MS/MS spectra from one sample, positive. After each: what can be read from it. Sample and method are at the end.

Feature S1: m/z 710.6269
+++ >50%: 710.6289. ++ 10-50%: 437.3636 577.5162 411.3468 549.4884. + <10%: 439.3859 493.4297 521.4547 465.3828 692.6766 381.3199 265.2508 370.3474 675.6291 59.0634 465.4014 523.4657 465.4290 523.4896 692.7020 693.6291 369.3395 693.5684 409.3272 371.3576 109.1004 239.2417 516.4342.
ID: [M+NH4]+ of TG 40:1, C43H80O6 (rule-based lipid annotation). Sum composition; the individual chains are not resolved. Observed at 9.2 min.
Peak assignments: 370.3474 C26H44N+ | 411.3468 C25H47O4+ | 437.3636 C27H49O4+ | 493.4297 C31H57O4+ | 521.4547 C33H61O4+ | 549.4884 C35H65O4+ | 710.6289 C43H84NO6+ (precursor)

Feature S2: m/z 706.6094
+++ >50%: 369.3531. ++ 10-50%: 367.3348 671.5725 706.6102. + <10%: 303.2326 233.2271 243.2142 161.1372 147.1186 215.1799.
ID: Lipid CE 20:4;O (C47H76O3, [M+NH4]+); chains and positions are not fixed. Observed at 9.3 min.
Peak assignments: 367.3348 C27H43+ | 369.3531 C27H45+ | 706.6102 C47H80NO3+ (precursor)

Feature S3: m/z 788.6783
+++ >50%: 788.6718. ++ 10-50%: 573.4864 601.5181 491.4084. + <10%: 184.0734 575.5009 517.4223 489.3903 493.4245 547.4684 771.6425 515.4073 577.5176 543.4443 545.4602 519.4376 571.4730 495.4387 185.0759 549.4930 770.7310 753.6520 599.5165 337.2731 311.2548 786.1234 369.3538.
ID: The ion is best explained as C49H90NO6+. Observed at 9.5 min.
Peak assignments: 184.0734 C9H12O4+• | 491.4084 C31H55O4+ | 493.4245 C31H57O4+ | 495.4387 C31H59O4+ | 515.4073 C33H55O4+ | 543.4443 C35H59O4+ | 545.4602 C35H61O4+ | 571.4730 C37H63O4+ | 573.4864 C37H65O4+ | 575.5009 C37H67O4+ | 577.5176 C37H69O4+ | 601.5181 C39H69O4+ | 788.6718 C49H90NO6+ (precursor)

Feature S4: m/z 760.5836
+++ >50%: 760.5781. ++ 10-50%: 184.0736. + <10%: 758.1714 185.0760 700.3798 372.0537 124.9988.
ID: [M+H]+ of PC 34:1, C42H82NO8P (rule-based lipid annotation). Observed at 9.7 min.
Peak assignments: 184.0736 C5H15NO4P+ | 760.5781 C42H83NO8P+ (precursor)

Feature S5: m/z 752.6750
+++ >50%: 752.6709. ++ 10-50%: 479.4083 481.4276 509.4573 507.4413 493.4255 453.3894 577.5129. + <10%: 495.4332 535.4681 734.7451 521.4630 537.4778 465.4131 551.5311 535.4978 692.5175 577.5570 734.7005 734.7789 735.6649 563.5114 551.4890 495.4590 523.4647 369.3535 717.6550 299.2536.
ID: Lipid: TG 43:1 (C46H86O6, [M+NH4]+). Only the total of carbons and double bonds is known. Observed at 9.7 min.
Peak assignments: 369.3535 C27H45+ | 479.4083 C30H55O4+ | 481.4276 C30H57O4+ | 493.4255 C31H57O4+ | 507.4413 C32H59O4+ | 509.4573 C32H61O4+ | 577.5570 C38H73O3+ | 752.6709 C46H90NO6+ (precursor)

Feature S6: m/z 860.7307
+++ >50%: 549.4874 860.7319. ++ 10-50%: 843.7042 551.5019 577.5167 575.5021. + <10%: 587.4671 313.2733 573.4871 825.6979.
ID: Likely formula C53H94O7 ([M+NH4]+, ion C53H98NO7+). Observed at 9.8 min.
Peak assignments: 549.4874 C35H65O4+ | 551.5019 C35H67O4+ | 575.5021 C37H67O4+ | 577.5167 C37H69O4+ | 587.4671 C37H63O5+ | 843.7042 C53H95O7+ (loss of NH3) | 860.7319 C53H98NO7+ (precursor)

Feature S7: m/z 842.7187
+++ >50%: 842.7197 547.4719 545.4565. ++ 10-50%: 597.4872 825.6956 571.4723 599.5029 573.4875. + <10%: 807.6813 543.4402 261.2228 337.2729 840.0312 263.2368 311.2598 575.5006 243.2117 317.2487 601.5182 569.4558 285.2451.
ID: Lipid: TG 50:5 (C53H92O6, [M+NH4]+). Only the total of carbons and double bonds is known. Observed at 9.8 min.
Peak assignments: 261.2228 C18H29O+ | 337.2729 C21H37O3+ | 543.4402 C35H59O4+ | 545.4565 C35H61O4+ | 547.4719 C35H63O4+ | 571.4723 C37H63O4+ | 573.4875 C37H65O4+ | 597.4872 C39H65O4+ | 599.5029 C39H67O4+ | 825.6956 C53H93O6+ (loss of NH3) | 842.7197 C53H96NO6+ (precursor)

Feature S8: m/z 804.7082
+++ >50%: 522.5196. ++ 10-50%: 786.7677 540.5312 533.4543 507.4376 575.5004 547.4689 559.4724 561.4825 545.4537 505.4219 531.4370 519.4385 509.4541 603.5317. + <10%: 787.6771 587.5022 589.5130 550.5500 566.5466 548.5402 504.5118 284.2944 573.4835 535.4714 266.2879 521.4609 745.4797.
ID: [M+NH4]+ of TG 47:3, C50H90O6 (rule-based lipid annotation). Only the total of carbons and double bonds is known. Observed at 9.8 min.
Peak assignments: 284.2944 C18H38NO+ | 504.5118 C34H66NO+ | 519.4385 C33H59O4+ | 521.4609 C33H61O4+ | 522.5196 C38H66+• | 533.4543 C34H61O4+ | 535.4714 C34H63O4+ | 540.5312 C38H68O+• | 548.5402 C36H70NO2+ | 559.4724 C36H63O4+ | 587.5022 C38H67O4+

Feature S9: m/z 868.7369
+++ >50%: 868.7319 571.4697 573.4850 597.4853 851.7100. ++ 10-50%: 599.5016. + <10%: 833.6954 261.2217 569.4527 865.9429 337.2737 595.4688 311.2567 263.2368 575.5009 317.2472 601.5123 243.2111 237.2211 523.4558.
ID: Level 3: TG 52:6 | C55H94O6 | [M+NH4]+. Only the total of carbons and double bonds is known. Observed at 9.9 min.
Peak assignments: 261.2217 C18H29O+ | 263.2368 C18H31O+ | 311.2567 C19H35O3+ | 337.2737 C21H37O3+ | 571.4697 C37H63O4+ | 597.4853 C39H65O4+ | 599.5016 C39H67O4+ | 851.7100 C55H95O6+ (loss of NH3) | 868.7319 C55H98NO6+ (precursor)

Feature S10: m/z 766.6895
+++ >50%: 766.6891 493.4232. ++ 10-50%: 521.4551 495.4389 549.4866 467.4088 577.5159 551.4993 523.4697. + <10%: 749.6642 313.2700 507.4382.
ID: Lipid: TG 44:1 (C47H88O6, [M+NH4]+). Sum composition; the individual chains are not resolved. Observed at 9.9 min.
Peak assignments: 467.4088 C29H55O4+ | 493.4232 C31H57O4+ | 495.4389 C31H59O4+ | 521.4551 C33H61O4+ | 549.4866 C35H65O4+ | 766.6891 C47H92NO6+ (precursor)

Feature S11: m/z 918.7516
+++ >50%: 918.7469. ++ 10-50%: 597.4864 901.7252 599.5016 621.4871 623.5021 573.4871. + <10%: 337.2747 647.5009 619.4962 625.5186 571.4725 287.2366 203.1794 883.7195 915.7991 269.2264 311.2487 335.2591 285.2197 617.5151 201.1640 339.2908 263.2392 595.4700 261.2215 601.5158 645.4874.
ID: [M+NH4]+ of TG 56:9, C59H96O6 (rule-based lipid annotation). Observed at 9.9 min.
Peak assignments: 203.1794 C15H23+ | 269.2264 C20H29+ | 287.2366 C20H31O+ | 335.2591 C21H35O3+ | 337.2747 C21H37O3+ | 571.4725 C37H63O4+ | 573.4871 C37H65O4+ | 597.4864 C39H65O4+ | 599.5016 C39H67O4+ | 619.4962 C38H67O6+ | 621.4871 C41H65O4+ | 623.5021 C41H67O4+ | 625.5186 C41H69O4+ | 647.5009 C43H67O4+ | 883.7195 C59H95O5+ (loss of H2O + NH3) | 901.7252 C59H97O6+ (loss of NH3) | 918.7469 C59H100NO6+ (precursor)

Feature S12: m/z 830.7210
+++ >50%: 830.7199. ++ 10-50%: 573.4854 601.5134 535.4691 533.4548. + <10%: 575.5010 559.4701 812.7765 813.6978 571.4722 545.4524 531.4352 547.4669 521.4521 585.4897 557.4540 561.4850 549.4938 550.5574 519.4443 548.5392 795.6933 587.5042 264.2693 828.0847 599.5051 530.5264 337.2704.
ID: [M+NH4]+ of TG 49:4, C52H92O6 (rule-based lipid annotation). Only the total of carbons and double bonds is known. Observed at 9.9 min.
Peak assignments: 264.2693 C18H34N+ | 519.4443 C33H59O4+ | 533.4548 C34H61O4+ | 548.5392 C36H70NO2+ | 550.5574 C36H72NO2+ | 557.4540 C36H61O4+ | 559.4701 C36H63O4+ | 571.4722 C37H63O4+ | 573.4854 C37H65O4+ | 575.5010 C37H67O4+ | 585.4897 C38H65O4+ | 587.5042 C38H67O4+ | 599.5051 C39H67O4+ | 795.6933 C52H91O5+ (loss of H2O + NH3) | 813.6978 C52H93O6+ (loss of NH3) | 830.7199 C52H96NO6+ (precursor)

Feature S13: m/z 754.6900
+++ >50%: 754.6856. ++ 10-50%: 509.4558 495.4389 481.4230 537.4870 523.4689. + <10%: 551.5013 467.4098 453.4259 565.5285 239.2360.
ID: Lipid: TG 43:0 (C46H88O6, [M+NH4]+). Only the total of carbons and double bonds is known. Observed at 10.0 min.
Peak assignments: 467.4098 C29H55O4+ | 481.4230 C30H57O4+ | 495.4389 C31H59O4+ | 509.4558 C32H61O4+ | 537.4870 C34H65O4+ | 551.5013 C35H67O4+ | 754.6856 C46H92NO6+ (precursor)

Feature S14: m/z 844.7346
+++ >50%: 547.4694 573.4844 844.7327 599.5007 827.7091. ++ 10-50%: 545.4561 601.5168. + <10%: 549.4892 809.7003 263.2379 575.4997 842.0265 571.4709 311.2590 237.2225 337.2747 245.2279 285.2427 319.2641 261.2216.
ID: [M+NH4]+ of TG 50:4, C53H94O6 (rule-based lipid annotation). Only the total of carbons and double bonds is known. Observed at 10.0 min.
Peak assignments: 263.2379 C18H31O+ | 545.4561 C35H61O4+ | 549.4892 C35H65O4+ | 571.4709 C37H63O4+ | 599.5007 C39H67O4+ | 601.5168 C39H69O4+ | 809.7003 C53H93O5+ (loss of H2O + NH3) | 827.7091 C53H95O6+ (loss of NH3) | 844.7327 C53H98NO6+ (precursor)

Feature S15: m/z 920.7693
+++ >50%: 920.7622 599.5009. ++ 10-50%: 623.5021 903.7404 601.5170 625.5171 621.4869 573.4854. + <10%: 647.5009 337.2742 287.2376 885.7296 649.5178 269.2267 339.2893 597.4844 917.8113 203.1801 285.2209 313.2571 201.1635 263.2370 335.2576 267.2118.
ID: triacylglycerol; TG 56:8; C59H98O6; [M+NH4]+. Sum composition; the individual chains are not resolved. Observed at 10.1 min.
Peak assignments: 203.1801 C15H23+ | 269.2267 C20H29+ | 285.2209 C20H29O+ | 287.2376 C20H31O+ | 337.2742 C21H37O3+ | 339.2893 C21H39O3+ | 573.4854 C37H65O4+ | 599.5009 C39H67O4+ | 601.5170 C39H69O4+ | 621.4869 C41H65O4+ | 623.5021 C41H67O4+ | 625.5171 C41H69O4+ | 647.5009 C43H67O4+ | 649.5178 C43H69O4+ | 885.7296 C59H97O5+ (loss of H2O + NH3) | 903.7404 C59H99O6+ (loss of NH3) | 920.7622 C59H102NO6+ (precursor)

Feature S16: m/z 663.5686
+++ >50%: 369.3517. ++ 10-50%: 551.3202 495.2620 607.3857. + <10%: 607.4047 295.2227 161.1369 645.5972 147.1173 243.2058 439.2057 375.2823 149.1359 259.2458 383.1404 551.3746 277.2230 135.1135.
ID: Likely formula C45H74O3 ([M+H]+, ion C45H75O3+). Class: Steroids and steroid derivatives. Observed at 10.1 min.
Peak assignments: 369.3517 C27H45+

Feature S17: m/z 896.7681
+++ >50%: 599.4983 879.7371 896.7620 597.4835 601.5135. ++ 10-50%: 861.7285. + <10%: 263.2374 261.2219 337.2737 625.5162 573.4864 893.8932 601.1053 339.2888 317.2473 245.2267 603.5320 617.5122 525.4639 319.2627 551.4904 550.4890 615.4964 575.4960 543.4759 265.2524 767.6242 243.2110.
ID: The ion is best explained as C57H102NO6+. Observed at 10.1 min.
Peak assignments: 261.2219 C18H29O+ | 263.2374 C18H31O+ | 337.2737 C21H37O3+ | 339.2888 C21H39O3+ | 573.4864 C37H65O4+ | 625.5162 C41H69O4+ | 896.7620 C57H102NO6+ (precursor)

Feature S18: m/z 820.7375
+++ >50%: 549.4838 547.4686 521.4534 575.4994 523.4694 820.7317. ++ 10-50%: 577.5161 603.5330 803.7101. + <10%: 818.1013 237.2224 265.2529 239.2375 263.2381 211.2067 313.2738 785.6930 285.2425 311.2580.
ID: triacylglycerol; TG 48:2; C51H94O6; [M+NH4]+. Observed at 10.1 min.
Peak assignments: 237.2224 C16H29O+ | 603.5330 C39H71O4+ | 803.7101 C51H95O6+ (loss of NH3) | 820.7317 C51H98NO6+ (precursor)

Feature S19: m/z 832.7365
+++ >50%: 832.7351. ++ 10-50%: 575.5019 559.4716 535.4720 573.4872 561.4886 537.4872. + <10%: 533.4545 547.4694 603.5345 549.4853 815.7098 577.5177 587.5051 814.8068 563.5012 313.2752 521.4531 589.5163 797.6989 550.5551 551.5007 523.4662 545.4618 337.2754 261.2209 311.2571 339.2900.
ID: Lipid: TG 49:3 (C52H94O6, [M+NH4]+). Observed at 10.1 min.
Peak assignments: 313.2752 C19H37O3+ | 533.4545 C34H61O4+ | 535.4720 C34H63O4+ | 537.4872 C34H65O4+ | 549.4853 C35H65O4+ | 550.5551 C36H72NO2+ | 559.4716 C36H63O4+ | 561.4886 C36H65O4+ | 563.5012 C36H67O4+ | 573.4872 C37H65O4+ | 575.5019 C37H67O4+ | 577.5177 C37H69O4+ | 587.5051 C38H67O4+ | 603.5345 C39H71O4+ | 797.6989 C52H93O5+ (loss of H2O + NH3) | 815.7098 C52H95O6+ (loss of NH3) | 832.7351 C52H98NO6+ (precursor)

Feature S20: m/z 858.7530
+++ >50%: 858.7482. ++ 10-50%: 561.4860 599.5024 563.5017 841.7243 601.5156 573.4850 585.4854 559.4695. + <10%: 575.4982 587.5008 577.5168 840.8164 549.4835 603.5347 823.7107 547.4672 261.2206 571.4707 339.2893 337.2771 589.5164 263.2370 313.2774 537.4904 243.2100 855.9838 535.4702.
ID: Level 3: TG 51:4 | C54H96O6 | [M+NH4]+. Only the total of carbons and double bonds is known. Observed at 10.2 min.
Peak assignments: 261.2206 C18H29O+ | 263.2370 C18H31O+ | 339.2893 C21H39O3+ | 561.4860 C36H65O4+ | 563.5017 C36H67O4+ | 571.4707 C37H63O4+ | 577.5168 C37H69O4+ | 585.4854 C38H65O4+ | 587.5008 C38H67O4+ | 589.5164 C38H69O4+ | 599.5024 C39H67O4+ | 603.5347 C39H71O4+ | 841.7243 C54H97O6+ (loss of NH3) | 858.7482 C54H100NO6+ (precursor)

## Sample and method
Source: Homo sapiens
Clinical group: bipolar disorder (type I)
Method: positive mode QTOF
Material: fasted plasma
Title: Metabolomics Workbench ST000664 - GNPS - Nutritional Psychiatric Illness Studies
